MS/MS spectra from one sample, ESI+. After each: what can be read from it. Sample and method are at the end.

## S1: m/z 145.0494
53.0394 (26), 57.0344 (28), 62.9299 (56), 71.0499 (226, C4H7O+ (loss of C2H2O3)), 81.0341 (69, C5H5O+ (loss of CH2O2 + H2O)), 85.0292 (56, C4H5O2+ (loss of C2H4O2)), 99.0447 (999, C5H7O2+ (loss of CH2O2)), 103.9562 (141), 117.0701 (24), 121.9666 (624), 122.0196 (36), 127.0395 (337, C6H7O3+ (loss of H2O)), 131.9624 (32), 145.0500 (185, precursor)
ID: The ion is C6H9O4+. tR 8.7 min.

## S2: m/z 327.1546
70.0657 (15), 84.0451 (18), 86.0971 (43, C5H12N+), 152.1073 (99, C9H14NO+), 164.1185 (12), 168.0660 (443, C8H10NO3+), 181.0614 (18), 182.0688 (33), 184.0848 (75, C8H12N2O3+•), 186.0763 (14), 186.1119 (15), 196.0604 (14), 209.1291 (37, C11H17N2O2+), 212.0794 (23), 225.0878 (13), 235.1447 (70, C13H19N2O2+ (loss of C2H4O4)), 237.1604 (35, C13H21N2O2+ (loss of C2H2O4)), 251.1396 (97, C13H19N2O3+ (loss of C2H4O3)), 253.1552 (229, C13H21N2O3+ (loss of C2H2O3)), 255.1342 (55, C12H19N2O4+ (loss of C3H4O2)), 255.1701 (12), 263.1423 (14), 265.1553 (15), 281.1504 (545, C14H21N2O4+ (loss of CH2O2)), 282.1539 (18), 297.1455 (167, C14H21N2O5+ (loss of CH2O)), 299.1613 (137, C14H23N2O5+ (loss of CO)), 309.1512 (33), 327.1559 (999, precursor)
ID: C15H23N2O6+; most likely C15H22N2O6 as [M+H]+. No structure assigned. Class: Carboxylic acids and derivatives. tR 8.7 min.

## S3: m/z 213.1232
61.0293 (20, C2H5O2+), 70.0659 (81, C4H8N+), 72.0816 (138, C4H10N+), 86.0972 (175, C5H12N+), 100.0763 (13), 114.0920 (18), 116.0711 (23, C5H10NO2+ (loss of C5H7NO)), 123.0922 (15), 135.0921 (232, C8H11N2+ (loss of C2H6O3)), 140.1438 (119), 147.0918 (17), 149.1078 (80, C9H13N2+ (loss of CH2O2 + H2O)), 151.0871 (28, C8H11N2O+ (loss of C2H6O2)), 159.0927 (15), 160.0525 (15), 165.1029 (34, C9H13N2O+ (loss of CH4O2)), 168.1386 (57), 177.1028 (464, C10H13N2O+ (loss of 2 H2O)), 178.1064 (17), 185.1655 (157), 195.1133 (389, C10H15N2O2+ (loss of H2O)), 196.1166 (12), 213.1240 (999, precursor)
ID: The ion is C10H17N2O3+. Class: Diazines. tR 8.9 min.

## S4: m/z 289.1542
69.0704 (36), 70.0658 (78, C4H8N+), 72.0814 (62, C4H10N+), 83.0499 (36), 86.0970 (61, C5H12N+), 88.0401 (567, C3H6NO2+), 95.0496 (42, C6H7O+), 98.0971 (52, C6H12N+), 107.0497 (33), 120.0811 (89, C8H10N+), 121.0654 (35), 124.0400 (999, C6H6NO2+), 130.0657 (77, C9H8N+), 130.1230 (44, C7H16NO+), 131.0491 (44, C9H7O+), 142.0501 (50, C6H8NO3+), 144.1025 (290, C7H14NO2+), 161.0603 (146, C10H9O2+), 163.0399 (32), 174.0920 (46, C11H12NO+), 176.0710 (44, C10H10NO2+), 183.0918 (38), 186.0921 (395, C12H12NO+), 186.1284 (553, C13H16N+), 190.0872 (34), 216.0652 (42), 243.1169 (97), 243.1495 (420, C15H19N2O+ (loss of CH2O2)), 244.0962 (101), 271.0792 (92), 271.1083 (162), 271.1443 (311, C16H19N2O2+ (loss of H2O)), 271.1755 (39), 272.0921 (199), 272.1245 (33), 289.1555 (621, precursor)
ID: Best ion formula, uncertain: C16H21N2O3+. tR 8.8 min.

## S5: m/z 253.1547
86.0972 (22), 112.0762 (34), 123.0922 (29), 140.0710 (39), 147.0917 (29), 165.1026 (999, C9H13N2O+ (loss of C4H8O2)), 166.0875 (26), 166.1061 (20), 179.0909 (24), 193.0977 (45, C10H13N2O2+ (loss of C3H8O)), 235.0607 (137), 235.1225 (26), 235.1490 (51), 253.1575 (456, precursor)
ID: The ion is C13H21N2O3+. tR 8.6 min.

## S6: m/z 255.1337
72.0817 (91, C4H10N+), 86.0973 (106, C5H12N+), 105.0343 (63, C7H5O+), 114.0919 (177, C6H12NO+), 135.0921 (139, C8H11N2+), 142.0503 (63, C6H8NO3+), 147.0923 (71, C9H11N2+), 149.1077 (107, C9H13N2+), 151.0869 (35), 152.0625 (51), 152.1077 (52, C9H14NO+), 155.0861 (48), 158.0605 (198, C10H8NO+ (loss of C2H11NO3)), 159.0925 (75, C10H11N2+ (loss of C2H8O4)), 165.0703 (95), 165.1027 (127, C9H13N2O+ (loss of C3H6O3)), 172.0765 (55, C11H10NO+ (loss of CH9NO3)), 177.1029 (999, C10H13N2O+ (loss of C2H6O3)), 181.0656 (59), 183.0811 (76), 186.0921 (60), 187.0713 (44, C7H11N2O4+ (loss of C5H8)), 195.1134 (615, C10H15N2O2+ (loss of C2H4O2)), 196.0765 (63), 209.1293 (62, C11H17N2O2+ (loss of CH2O2)), 210.0922 (41), 213.0779 (35), 213.1242 (129, C10H17N2O3+ (loss of C2H2O)), 214.0869 (234), 227.0499 (36), 227.0716 (259), 227.1187 (217), 228.1030 (46), 237.1244 (722, C12H17N2O3+ (loss of H2O)), 238.0875 (99), 255.1367 (311, precursor)
ID: C12H19N2O4+; most likely C12H18N2O4 as [M+H]+. No structure assigned. tR 8.8 min.

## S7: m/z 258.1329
69.0709 (92, C5H9+), 70.0660 (422, C4H8N+), 71.0694 (91), 72.0816 (217, C4H10N+), 81.0344 (109, C5H5O+), 84.0453 (136, C4H6NO+), 84.0817 (93, C5H10N+), 86.0973 (999, C5H12N+), 95.0135 (204, C5H3O2+), 97.0293 (107, C5H5O2+), 119.0501 (233, C8H7O+), 126.0555 (200, C6H8NO2+), 130.0868 (557, C6H12NO2+), 131.0907 (352), 132.1032 (85, C6H14NO2+), 143.0590 (147), 144.1021 (324, C7H14NO2+), 145.1060 (337), 146.1180 (299, C7H16NO2+), 156.0663 (88, C7H10NO3+), 156.1032 (132, C8H14NO2+), 156.1584 (95), 163.0767 (121, C10H11O2+ (loss of C2H9NO3)), 184.1344 (106, C10H18NO2+ (loss of C2H2O3)), 184.1539 (123), 194.1181 (181, C11H16NO2+ (loss of CH2O2 + H2O)), 212.1077 (90), 212.1291 (617, C11H18NO3+ (loss of CH2O2)), 212.1486 (95), 216.1044 (198), 230.0828 (116), 230.1186 (95), 230.1400 (141, C11H20NO4+ (loss of CO)), 240.0654 (225), 240.1020 (184), 240.1249 (143, C12H18NO4+ (loss of H2O))
ID: C12H20NO5+; most likely C12H19NO5 as [M+H]+. No structure assigned. Class: Carboxylic acids and derivatives. tR 8.8 min.

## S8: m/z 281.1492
61.0293 (8), 161.1080 (83, C10H13N2+), 168.0648 (9), 173.1079 (30, C11H13N2+), 174.1158 (7), 175.1235 (114, C11H15N2+), 177.1028 (12), 189.1029 (20, C11H13N2O+ (loss of C3H8O3)), 190.1111 (7), 191.1184 (345, C11H15N2O+ (loss of C3H6O3)), 192.1218 (13), 193.1344 (20, C11H17N2O+ (loss of C3H4O3)), 203.1184 (67, C12H15N2O+ (loss of C2H6O3)), 217.1340 (17, C13H17N2O+ (loss of CH2O2 + H2O)), 219.1136 (26, C12H15N2O2+ (loss of C2H6O2)), 221.1292 (280, C12H17N2O2+ (loss of C2H4O2)), 222.1327 (13), 233.1295 (19, C13H17N2O2+ (loss of CH4O2)), 235.1449 (33, C13H19N2O2+ (loss of CH2O2)), 239.1405 (11), 245.1292 (76, C14H17N2O2+ (loss of 2 H2O)), 251.1394 (22, C13H19N2O3+ (loss of CH2O)), 263.1397 (116, C14H19N2O3+ (loss of H2O)), 281.1505 (999, precursor)
ID: The ion is C14H21N2O4+. tR 8.8 min.

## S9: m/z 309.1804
69.0343 (42, C4H5O+), 69.0703 (21), 70.0659 (46, C4H8N+), 72.0816 (49, C4H10N+), 84.0453 (29), 85.0287 (23), 86.0972 (35, C5H12N+), 96.0451 (148, C5H6NO+), 97.0289 (42, C5H5O2+), 115.0395 (33), 116.0710 (40, C5H10NO2+), 118.0870 (35, C5H12NO2+), 120.0815 (53, C8H10N+), 130.0866 (18), 145.0290 (66, C9H5O2+), 149.0603 (36, C9H9O2+), 164.0707 (20), 166.0870 (32), 168.0662 (35, C8H10NO3+), 177.0552 (826, C10H9O3+), 178.0590 (55), 179.0606 (25), 228.1033 (17), 253.1554 (18), 263.1400 (27), 263.1764 (17), 264.1255 (19), 281.1518 (23), 286.0976 (25), 288.1327 (36), 309.1830 (999, precursor)
ID: The ion is C16H25N2O4+. tR 8.7 min.

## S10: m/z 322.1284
70.0660 (251, C4H8N+), 81.0341 (106, C5H5O+), 86.0973 (160, C5H12N+), 96.0452 (185, C5H6NO+), 109.0291 (86, C6H5O2+), 120.0817 (85, C8H10N+), 132.0814 (92, C9H10N+), 147.0924 (314), 151.0394 (98, C8H7O3+), 163.1236 (493), 178.0871 (999, C10H12NO2+), 181.0448 (126), 193.0500 (259, C10H9O4+), 199.0546 (253), 202.0869 (61, C12H12NO2+), 207.0652 (286, C11H11O4+), 234.1144 (65, C13H16NO3+ (loss of C3H4O3)), 244.0968 (72), 253.0280 (71), 259.0873 (79), 262.1075 (60), 276.0876 (582, C14H14NO5+ (loss of C2H6O)), 276.1227 (179), 277.0937 (74), 277.1556 (74), 281.1511 (186), 286.1080 (66, C16H16NO4+ (loss of 2 H2O)), 291.0666 (118), 304.0826 (89), 304.1188 (191, C16H18NO5+ (loss of H2O)), 304.1617 (130), 304.1981 (272), 305.0946 (72), 305.1314 (109), 308.0698 (64), 322.1329 (355, precursor)
ID: The ion is C16H20NO6+. tR 8.8 min.

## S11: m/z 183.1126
113.9643 (23), 123.0446 (26), 123.0921 (92, C7H11N2+ (loss of C2H4O2)), 135.0921 (113, C8H11N2+ (loss of CH4O2)), 139.0869 (29, C7H11N2O+ (loss of C2H4O)), 141.9590 (17), 151.0470 (33), 160.0524 (60), 165.1027 (695, C9H13N2O+ (loss of H2O)), 183.1132 (999, precursor)
ID: The ion is C9H15N2O2+. tR 8.8 min.

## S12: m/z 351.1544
70.0659 (96, C4H8N+), 81.0339 (75, C5H5O+), 84.0449 (44, C4H6NO+), 84.0812 (66, C5H10N+), 86.0971 (123, C5H12N+), 120.0808 (57, C8H10N+), 121.0652 (168, C8H9O+), 146.0963 (36), 149.0598 (36), 158.1179 (75, C8H16NO2+), 175.1231 (66, C11H15N2+), 177.0555 (160, C10H9O3+), 192.0662 (38), 192.1022 (109, C11H14NO2+), 193.1327 (76), 194.0805 (107), 201.1028 (999, C12H13N2O+), 202.1062 (54), 209.9979 (36), 219.1135 (250, C12H15N2O2+), 220.0976 (41, C12H14NO3+), 234.1128 (36), 239.1007 (103), 261.0877 (37), 285.1400 (42), 305.1187 (60), 305.1514 (35), 305.1894 (62), 315.0938 (81), 329.1311 (110), 333.1036 (433), 333.1476 (51), 333.2246 (64), 334.1078 (35), 334.1662 (38), 334.2115 (485)
ID: The ion is C17H23N2O6+. Another ion of the same compound would help confirm this. tR 8.8 min.

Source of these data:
Source given for the study: cereal vinegar sediment (food)
Acquired on: Q Exactive HF-X
Preparation in this study: 100 mg sediment extracted with 80% methanol containing 2-chlorophenylalanine, bead grinding, ultrasonication, centrifugation, 0.22 um filtration. Vanquish UHPLC, HSS T3 column, Q Exactive HF-X, positive mode, DDA HCD.
Sample metadata: material: cereal vinegar sediment; extract: 80% methanol; method: positive mode, HSS T3, Q Exactive HF-X
Dataset: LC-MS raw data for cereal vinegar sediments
Keywords: cereal vinegar sediment, LC-MS
